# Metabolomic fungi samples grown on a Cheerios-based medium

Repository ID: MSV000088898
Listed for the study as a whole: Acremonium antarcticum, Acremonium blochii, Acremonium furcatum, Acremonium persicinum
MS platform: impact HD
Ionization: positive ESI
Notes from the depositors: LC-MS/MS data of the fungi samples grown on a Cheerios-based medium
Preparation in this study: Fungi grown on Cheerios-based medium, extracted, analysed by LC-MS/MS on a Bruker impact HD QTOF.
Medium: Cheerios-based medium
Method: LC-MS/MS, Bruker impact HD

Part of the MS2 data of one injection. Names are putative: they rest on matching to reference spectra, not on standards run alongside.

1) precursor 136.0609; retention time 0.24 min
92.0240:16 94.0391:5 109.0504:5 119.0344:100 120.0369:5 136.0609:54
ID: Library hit: Adenine; C5H5N5; [M+H]+; Nc1nc[nH]c2ncnc1-2. Regioisomers cannot be ruled out by MS2. Class: Organoheterocyclic compounds / Imidazopyrimidines.
Fragment ions: 92.0240 = C4H2N3+; 94.0391 = C4H4N3+; 109.0504 = C4H5N4+; 119.0344 = C5H3N4+; 136.0609 = C5H6N5+ precursor

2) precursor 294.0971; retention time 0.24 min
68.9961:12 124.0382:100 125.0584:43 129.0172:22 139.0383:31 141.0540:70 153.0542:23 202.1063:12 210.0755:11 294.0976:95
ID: Level 4: C14H15NO6 | [M+H]+.
Fragment ions: 68.9961 = C3HO2+; 124.0382 = C6H6NO2+; 125.0584 = C7H9O2+; 129.0172 = C5H5O4+; 139.0383 = C7H7O3+; 141.0540 = C7H9O3+; 153.0542 = C8H9O3+; 210.0755 = C10H12NO4+; 294.0976 = C14H16NO6+ precursor

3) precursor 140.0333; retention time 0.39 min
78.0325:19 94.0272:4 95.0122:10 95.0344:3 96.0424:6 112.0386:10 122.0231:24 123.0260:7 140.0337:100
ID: Neutral formula C6H5NO3 ([M+H]+); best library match 6-hydroxynicotinate, SMILES O=C(O)c1ccc(O)nc1. Belongs to Organoheterocyclic compounds > Pyridines and derivatives.
Fragment ions: 95.0122 = C5H3O2+; 112.0386 = C5H6NO2+; 122.0231 = C6H4NO2+; 140.0337 = C6H6NO3+ precursor

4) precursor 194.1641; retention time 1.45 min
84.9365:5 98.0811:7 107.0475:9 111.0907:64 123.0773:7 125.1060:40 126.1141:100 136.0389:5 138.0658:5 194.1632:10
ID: The ion is C11H20N3+. Confidence 0.99.
Fragment ions: 111.0907 = C6H11N2+; 125.1060 = C7H13N2+; 194.1632 = C11H20N3+ precursor

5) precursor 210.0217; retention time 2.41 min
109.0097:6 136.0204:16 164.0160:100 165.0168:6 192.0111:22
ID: C9H8NO3S+; most likely C9H7NO3S as [M+H]+. No structure assigned. Confidence 1.00.
Fragment ions: 109.0097 = C6H5S+; 136.0204 = C7H6NS+; 164.0160 = C8H6NOS+; 192.0111 = C9H6NO2S+
Ranked candidates for C9H7NO3S [M+H]+: 2-(2-oxo-1,3-benzothiazol-3-yl)acetic acid, O=C(O)Cn1c(=O)sc2ccccc21 0.17; 2-(2-thiophen-2-yl-1,3-oxazol-4-yl)acetic acid, O=C(O)Cc1coc(-c2cccs2)n1 0.09; not listed 0.74

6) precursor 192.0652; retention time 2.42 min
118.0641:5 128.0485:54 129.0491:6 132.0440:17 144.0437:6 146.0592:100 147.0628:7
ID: C10H9NO3, seen as [M+H]+. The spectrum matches (2-oxo-2,3-dihydro-1H-indol-3-yl)acetic acid, O=C(O)CC1C(O)=Nc2ccccc21 (MSI level 2). The isomer 2-oxo-1,2,3,4-tetrahydroquinoline-4-carboxylic acid (O=C1CC(C(=O)O)c2ccccc2N1) fits about as well. Belongs to Organoheterocyclic compounds > Indoles and derivatives.
Fragment ions: 118.0641 = C8H8N+; 128.0485 = C9H6N+; 132.0440 = C8H6NO+; 146.0592 = C9H8NO+

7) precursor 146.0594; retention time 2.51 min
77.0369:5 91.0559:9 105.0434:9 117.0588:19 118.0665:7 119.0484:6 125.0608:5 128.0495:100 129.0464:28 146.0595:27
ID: The ion is C9H8NO+. Possibly formed in the source. Confidence 0.93.
Fragment ions: 119.0484 = C8H7O+; 128.0495 = C9H6N+; 146.0595 = C9H8NO+ precursor

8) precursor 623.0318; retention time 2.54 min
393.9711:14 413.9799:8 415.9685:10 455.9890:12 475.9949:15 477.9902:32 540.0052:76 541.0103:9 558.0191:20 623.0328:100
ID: Unassigned.

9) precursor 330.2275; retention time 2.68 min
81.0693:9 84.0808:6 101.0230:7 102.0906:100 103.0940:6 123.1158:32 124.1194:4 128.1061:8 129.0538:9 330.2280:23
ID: C17H32NO5+; most likely C17H31NO5 as [M+H]+. No structure assigned. Likely class: Fatty Acyls. Confidence 0.90.
Fragment ions: 81.0693 = C6H9+; 84.0808 = C5H10N+; 101.0230 = C4H5O3+; 102.0906 = C5H12NO+; 123.1158 = C9H15+; 128.1061 = C7H14NO+; 129.0538 = C6H9O3+; 330.2280 = C17H32NO5+ precursor
Ranked candidates for C17H31NO5 [M+H]+: CCOC(=O)CCC(=O)OC1CC(C)(C)N(CCO)C(C)(C)C1 (in silico) 0.20; CCOC(=O)CCC(=O)OC(C)N1C(C)(C)CC(O)CC1(C)C 0.03; not listed 0.77

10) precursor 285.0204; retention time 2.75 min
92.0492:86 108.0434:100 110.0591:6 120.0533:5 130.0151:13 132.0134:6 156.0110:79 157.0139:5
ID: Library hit: Sulfachloropyridazine; C10H9ClN4O2S; [M+H]+; Nc1ccc(S(=O)(=O)Nc2ccc(Cl)nn2)cc1. Regioisomers cannot be ruled out by MS2. Belongs to Benzenoids / Benzene and substituted derivatives.
Fragment ions: 92.0492 = C6H6N+ (*c1ccc(N)cc1); 108.0434 = C6H6NO+; 110.0591 = C6H8NO+; 130.0151 = C4H5ClN3+ (*Nc1ccc(Cl)nn1); 156.0110 = C6H6NO2S+ (*S(=O)(=O)c1ccc(N)cc1)

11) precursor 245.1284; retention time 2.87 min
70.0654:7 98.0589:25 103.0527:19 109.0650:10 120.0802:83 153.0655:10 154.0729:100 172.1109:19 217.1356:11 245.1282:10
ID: The ion is C14H17N2O2+. Likely class: Carboxylic acids and derivatives. Confidence 1.00.
Fragment ions: 70.0654 = C4H8N+; 98.0589 = C5H8NO+; 109.0650 = C7H9O+; 120.0802 = C8H10N+; 153.0655 = C7H9N2O2+; 154.0729 = C7H10N2O2+•; 172.1109 = C12H14N+; 245.1282 = C14H17N2O2+ precursor

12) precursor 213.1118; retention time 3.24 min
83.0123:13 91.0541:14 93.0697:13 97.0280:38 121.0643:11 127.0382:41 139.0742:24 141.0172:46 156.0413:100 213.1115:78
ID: C11H17O4+; most likely C11H16O4 as [M+H]+. No structure assigned. Likely class: Pyrans. Confidence 0.99.
Fragment ions: 83.0123 = C4H3O2+; 91.0541 = C7H7+; 93.0697 = C7H9+; 97.0280 = C5H5O2+; 121.0643 = C8H9O+; 127.0382 = C6H7O3+; 139.0742 = C8H11O2+; 141.0172 = C6H5O4+; 156.0413 = C7H8O4+•; 213.1115 = C11H17O4+ precursor
Ranked candidates for C11H16O4 [M+H]+: 3-hydroxy-6-(hydroxymethyl)-2-pentylpyran-4-one, CCCCCc1oc(CO)cc(=O)c1O 0.21; not listed 0.79

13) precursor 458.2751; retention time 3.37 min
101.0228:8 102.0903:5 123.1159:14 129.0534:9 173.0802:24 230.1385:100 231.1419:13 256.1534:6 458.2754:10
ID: C23H40NO8+; most likely C23H39NO8 as [M+H]+. No structure assigned. Likely class: Carboxylic acids and derivatives. Confidence 0.93.
Fragment ions: 101.0228 = C4H5O3+; 102.0903 = C5H12NO+; 123.1159 = C9H15+; 129.0534 = C6H9O3+; 173.0802 = C8H13O4+; 230.1385 = C11H20NO4+; 256.1534 = C13H22NO4+; 458.2754 = C23H40NO8+ precursor
Ranked candidates for C23H39NO8 [M+H]+: CCOC(=O)CCC(=O)OCCN1C(C)(C)CC(OC(=O)CCC(=O)OCC)CC1(C)C (in silico) 0.22; not listed 0.78

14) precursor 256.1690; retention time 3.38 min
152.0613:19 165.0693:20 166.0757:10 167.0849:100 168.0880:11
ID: The ion is C17H22NO+. Likely class: Benzene and substituted derivatives. Confidence 1.00.
Fragment ions: 152.0613 = C12H8+•; 167.0849 = C13H11+

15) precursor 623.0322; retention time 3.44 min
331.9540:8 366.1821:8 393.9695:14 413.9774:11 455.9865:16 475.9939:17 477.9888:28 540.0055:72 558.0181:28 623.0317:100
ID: Unassigned.

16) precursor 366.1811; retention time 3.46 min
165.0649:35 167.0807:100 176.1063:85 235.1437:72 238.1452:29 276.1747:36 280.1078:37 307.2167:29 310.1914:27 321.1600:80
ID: Level 3: C21H23N3O3 | [M+H]+ | Brevianamide A or isomer | CC1(C)C2CC34CCCN3C(=O)C2(CC12Nc1ccccc1C2=O)NC4=O. Class: Organoheterocyclic compounds > Azaspirodecane derivatives.
Fragment ions: 165.0649 = C8H9N2O2+; 167.0807 = C8H11N2O2+; 176.1063 = C11H14NO+; 235.1437 = C13H19N2O2+; 280.1078 = C16H14N3O2+; 310.1914 = C19H24N3O+; 321.1600 = C20H21N2O2+

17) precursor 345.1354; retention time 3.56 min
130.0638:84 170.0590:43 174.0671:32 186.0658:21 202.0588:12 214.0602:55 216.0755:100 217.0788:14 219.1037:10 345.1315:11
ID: Formula C20H16N4O2, ion [M+H]+. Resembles Glyantrypine (c1cccc2nc3n(c(=O)c12)C(Cc1c[nH]c2ccccc12)C(O)=NC3) but not peak for peak; possibly an isomer. (Organoheterocyclic compounds / Diazanaphthalenes).
Fragment ions: 130.0638 = C9H8N+; 170.0590 = C11H8NO+; 174.0671 = C11H10O2+•; 186.0658 = C10H8N3O+; 214.0602 = C11H8N3O2+; 216.0755 = C11H10N3O2+; 345.1315 = C20H17N4O2+ precursor

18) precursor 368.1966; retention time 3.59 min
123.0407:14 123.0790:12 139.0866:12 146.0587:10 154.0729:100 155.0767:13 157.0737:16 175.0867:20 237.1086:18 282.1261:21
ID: The ion is C21H26N3O3+. Confidence 0.99.
Fragment ions: 139.0866 = C7H11N2O+; 146.0587 = C9H8NO+; 154.0729 = C7H10N2O2+•; 175.0867 = C10H11N2O+; 237.1086 = C11H15N3O3+•

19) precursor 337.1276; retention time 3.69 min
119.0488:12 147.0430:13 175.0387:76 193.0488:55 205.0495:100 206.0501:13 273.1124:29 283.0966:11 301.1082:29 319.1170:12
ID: C17H21O7+; most likely C17H20O7 as [M+H]+. No structure assigned. Confidence 0.93.
Fragment ions: 119.0488 = C8H7O+; 147.0430 = C9H7O2+; 175.0387 = C10H7O3+; 193.0488 = C10H9O4+; 205.0495 = C11H9O4+; 273.1124 = C16H17O4+; 283.0966 = C17H15O4+; 319.1170 = C17H19O6+

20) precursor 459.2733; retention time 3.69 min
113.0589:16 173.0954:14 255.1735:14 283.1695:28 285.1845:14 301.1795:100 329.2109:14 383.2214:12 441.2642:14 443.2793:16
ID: The ion is C27H39O6+. Likely class: Steroids and steroid derivatives. Confidence 0.99.
Fragment ions: 113.0589 = C6H9O2+; 173.0954 = C12H13O+; 255.1735 = C18H23O+; 283.1695 = C19H23O2+; 285.1845 = C19H25O2+; 301.1795 = C19H25O3+; 329.2109 = C21H29O3+; 383.2214 = C24H31O4+

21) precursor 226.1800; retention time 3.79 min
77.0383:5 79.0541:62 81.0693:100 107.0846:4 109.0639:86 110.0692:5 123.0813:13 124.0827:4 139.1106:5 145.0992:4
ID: The ion is C13H24NO2+. Confidence 1.00.
Fragment ions: 77.0383 = C6H5+; 79.0541 = C6H7+; 81.0693 = C6H9+; 107.0846 = C8H11+; 109.0639 = C7H9O+; 139.1106 = C9H15O+

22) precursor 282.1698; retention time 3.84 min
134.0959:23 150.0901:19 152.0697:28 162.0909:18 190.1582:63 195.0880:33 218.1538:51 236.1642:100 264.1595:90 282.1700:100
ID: C15H24NO4+; most likely C15H23NO4 as [M+H]+. No structure assigned. Confidence 0.94.
Fragment ions: 134.0959 = C9H12N+; 150.0901 = C9H12NO+; 152.0697 = C8H10NO2+; 162.0909 = C10H12NO+; 190.1582 = C13H20N+; 195.0880 = C10H13NO3+•; 218.1538 = C14H20NO+; 236.1642 = C14H22NO2+; 264.1595 = C15H22NO3+; 282.1700 = C15H24NO4+ precursor
Ranked candidates for C15H23NO4 [M+H]+: CCCCCCC1C(C(=O)O)=C(C)N=C(C)C1C(=O)O 0.09; Dainic Acid A, CC(C)=CCC=C(C)C1CNC(C(=O)O)C1CC(=O)O 0.08; not listed 0.83

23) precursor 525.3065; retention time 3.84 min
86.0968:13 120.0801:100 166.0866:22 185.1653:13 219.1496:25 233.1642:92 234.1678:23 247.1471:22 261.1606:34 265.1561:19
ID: C29H41N4O5+; most likely C29H40N4O5 as [M+H]+. No structure assigned. Confidence 0.93.
Fragment ions: 86.0968 = C5H12N+; 120.0801 = C8H10N+; 233.1642 = C14H21N2O+; 247.1471 = C19H19+

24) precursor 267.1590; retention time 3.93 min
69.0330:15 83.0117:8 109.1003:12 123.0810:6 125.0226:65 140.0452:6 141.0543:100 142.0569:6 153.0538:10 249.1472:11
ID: The ion is C15H23O4+. Confidence 0.99.
Fragment ions: 69.0330 = C4H5O+; 83.0117 = C4H3O2+; 109.1003 = C8H13+; 125.0226 = C6H5O3+; 141.0543 = C7H9O3+; 153.0538 = C8H9O3+; 249.1472 = C15H21O3+

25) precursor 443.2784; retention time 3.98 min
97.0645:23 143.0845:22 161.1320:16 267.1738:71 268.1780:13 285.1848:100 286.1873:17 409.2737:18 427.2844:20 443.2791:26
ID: The ion is C27H39O5+. Confidence 0.97.
Fragment ions: 97.0645 = C6H9O+; 143.0845 = C11H11+; 161.1320 = C12H17+; 267.1738 = C19H23O+; 285.1848 = C19H25O2+; 443.2791 = C27H39O5+ precursor

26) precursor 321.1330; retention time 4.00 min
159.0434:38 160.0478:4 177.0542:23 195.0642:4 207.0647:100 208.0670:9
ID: mycophenolic acid, C17H20O6, [M+H]+, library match (level 2). SMILES COc1c(C)c2c(c(O)c1CC=C(C)CCC(=O)O)C(=O)OC2. Belongs to Organoheterocyclic compounds > Isocoumarans.
Fragment ions: 159.0434 = C10H7O2+; 177.0542 = C10H9O3+; 195.0642 = C10H11O4+ (*c1c(O)c2c(c(C)c1OC)COC2=O); 207.0647 = C11H11O4+ (*Cc1c(O)c2c(c(C)c1OC)COC2=O)

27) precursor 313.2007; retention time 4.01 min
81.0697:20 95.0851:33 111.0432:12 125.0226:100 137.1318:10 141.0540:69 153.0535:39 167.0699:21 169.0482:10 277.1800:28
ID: C17H29O5+; most likely C17H28O5 as [M+H]+. No structure assigned. Likely class: Fatty Acyls. Confidence 0.99.
Fragment ions: 81.0697 = C6H9+; 95.0851 = C7H11+; 111.0432 = C6H7O2+; 125.0226 = C6H5O3+; 137.1318 = C10H17+; 141.0540 = C7H9O3+; 153.0535 = C8H9O3+; 167.0699 = C9H11O3+; 169.0482 = C8H9O4+; 277.1800 = C17H25O3+

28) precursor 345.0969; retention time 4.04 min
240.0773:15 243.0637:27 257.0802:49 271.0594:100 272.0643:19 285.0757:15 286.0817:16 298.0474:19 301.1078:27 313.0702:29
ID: Tentative: Trypacidin (C18H16O7, [M+H]+), COC(=O)C1=CC(=O)C=C(OC)C12Oc1cc(C)cc(OC)c1C2=O, or a close isomer. (Benzofurans).
Fragment ions: 240.0773 = C15H12O3+•; 243.0637 = C14H11O4+; 257.0802 = C15H13O4+; 271.0594 = C15H11O5+; 285.0757 = C16H13O5+; 286.0817 = C16H14O5+•; 298.0474 = C16H10O6+•; 313.0702 = C17H13O6+

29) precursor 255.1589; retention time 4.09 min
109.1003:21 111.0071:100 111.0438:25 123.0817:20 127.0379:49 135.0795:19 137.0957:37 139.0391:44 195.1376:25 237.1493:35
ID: The ion is C14H23O4+. Confidence 0.99.
Fragment ions: 109.1003 = C8H13+; 111.0071 = C5H3O3+; 111.0438 = C6H7O2+; 127.0379 = C6H7O3+; 135.0795 = C9H11O+; 137.0957 = C9H13O+; 139.0391 = C7H7O3+; 195.1376 = C12H19O2+

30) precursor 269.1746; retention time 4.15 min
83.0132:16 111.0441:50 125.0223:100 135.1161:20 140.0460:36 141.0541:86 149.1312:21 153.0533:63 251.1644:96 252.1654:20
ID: The ion is C15H25O4+. Confidence 1.00.
Fragment ions: 83.0132 = C4H3O2+; 111.0441 = C6H7O2+; 125.0223 = C6H5O3+; 135.1161 = C10H15+; 140.0460 = C7H8O3+•; 141.0541 = C7H9O3+; 149.1312 = C11H17+; 153.0533 = C8H9O3+; 251.1644 = C15H23O3+

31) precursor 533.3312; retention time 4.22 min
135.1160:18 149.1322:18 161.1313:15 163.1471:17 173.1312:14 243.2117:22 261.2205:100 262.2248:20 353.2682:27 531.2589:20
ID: C27H49O10+; most likely C27H48O10 as [M+H]+. No structure assigned. Likely class: Fatty Acyls. Confidence 0.93.
Fragment ions: 135.1160 = C10H15+; 149.1322 = C11H17+; 161.1313 = C12H17+; 163.1471 = C12H19+; 173.1312 = C13H17+; 261.2205 = C18H29O+; 353.2682 = C21H37O4+

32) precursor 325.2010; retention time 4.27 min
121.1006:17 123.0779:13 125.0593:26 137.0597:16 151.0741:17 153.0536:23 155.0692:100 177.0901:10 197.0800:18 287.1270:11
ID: The ion is C18H29O5+. Confidence 0.99.
Fragment ions: 121.1006 = C9H13+; 125.0593 = C7H9O2+; 137.0597 = C8H9O2+; 151.0741 = C9H11O2+; 153.0536 = C8H9O3+; 155.0692 = C8H11O3+; 177.0901 = C11H13O2+; 197.0800 = C10H13O4+

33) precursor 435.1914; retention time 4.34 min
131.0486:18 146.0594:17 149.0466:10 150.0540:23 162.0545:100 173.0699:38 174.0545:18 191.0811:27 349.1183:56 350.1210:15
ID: The ion is C25H27N2O5+. Likely class: Carboxylic acids and derivatives. Confidence 0.92.
Fragment ions: 131.0486 = C9H7O+; 146.0594 = C9H8NO+; 149.0466 = C8H7NO2+•; 150.0540 = C8H8NO2+; 162.0545 = C9H8NO2+; 173.0699 = C10H9N2O+; 174.0545 = C10H8NO2+; 191.0811 = C10H11N2O2+; 349.1183 = C20H17N2O4+

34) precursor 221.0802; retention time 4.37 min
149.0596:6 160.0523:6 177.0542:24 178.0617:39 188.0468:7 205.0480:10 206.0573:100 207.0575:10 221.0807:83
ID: C12H12O4, [M+H]+: Eugenitin or an isomer (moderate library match). o1c(C)cc(=O)c2c(O)c(C)c(OC)cc12. (Organoheterocyclic compounds / Benzopyrans).
Fragment ions: 149.0596 = C9H9O2+; 177.0542 = C10H9O3+; 178.0617 = C10H10O3+•; 205.0480 = C11H9O4+; 206.0573 = C11H10O4+•; 221.0807 = C12H13O4+ precursor

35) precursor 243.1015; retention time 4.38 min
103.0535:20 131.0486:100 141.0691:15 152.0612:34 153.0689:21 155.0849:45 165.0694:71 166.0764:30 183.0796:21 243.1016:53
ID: C15H15O3+; most likely C15H14O3 as [M+H]+. No structure assigned. Likely class: Kavalactones. Confidence 0.98.
Fragment ions: 103.0535 = C8H7+; 131.0486 = C9H7O+; 141.0691 = C11H9+; 152.0612 = C12H8+•; 153.0689 = C12H9+; 155.0849 = C12H11+; 165.0694 = C13H9+; 166.0764 = C13H10+•; 183.0796 = C13H11O+; 243.1016 = C15H15O3+ precursor
Ranked candidates for C15H14O3 [M+H]+: Penstyrylpyrone, COc1cc(C=Cc2ccccc2)oc(=O)c1C 0.48; 5-methoxy-7-[(E)-2-phenylethenyl]-3H-oxepin-2-one, COC1=CCC(=O)OC(C=Cc2ccccc2)=C1 0.05; not listed 0.47

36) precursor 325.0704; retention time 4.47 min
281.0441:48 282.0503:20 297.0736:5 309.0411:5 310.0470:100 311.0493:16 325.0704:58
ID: [M+H]+ of Sterigmatocystin (C18H12O6); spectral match. COc1cc2c(c3oc4cccc(O)c4c(=O)c13)C1C=COC1O2 No standard was run, so an isomer is possible. (Phenylpropanoids and polyketides > Sterigmatocystins).
Fragment ions: 281.0441 = C16H9O5+; 297.0736 = C17H13O5+; 310.0470 = C17H10O6+•; 325.0704 = C18H13O6+ precursor

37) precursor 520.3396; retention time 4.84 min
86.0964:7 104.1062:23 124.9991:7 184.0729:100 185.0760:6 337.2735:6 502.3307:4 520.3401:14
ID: Fragments are those of a lysophosphatidylcholine. Mass fits LPC 18:2, C26H50NO7P, as [M+H]+.
Fragment ions: 86.0964 = C5H12N+; 104.1062 = C5H14NO+; 124.9991 = C2H6O4P+; 184.0729 = C5H15NO4P+; 337.2735 = C21H37O3+; 520.3401 = C26H51NO7P+ precursor

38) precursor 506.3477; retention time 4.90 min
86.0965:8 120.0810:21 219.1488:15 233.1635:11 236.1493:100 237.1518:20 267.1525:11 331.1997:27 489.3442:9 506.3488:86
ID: [M+H]+ of LDGTS 19:5, C29H47NO6 (rule-based lipid annotation). The chain is known only by its carbons and double bonds.
Fragment ions: 120.0810 = C8H10N+; 236.1493 = C10H22NO5+; 506.3488 = C29H48NO6+ precursor
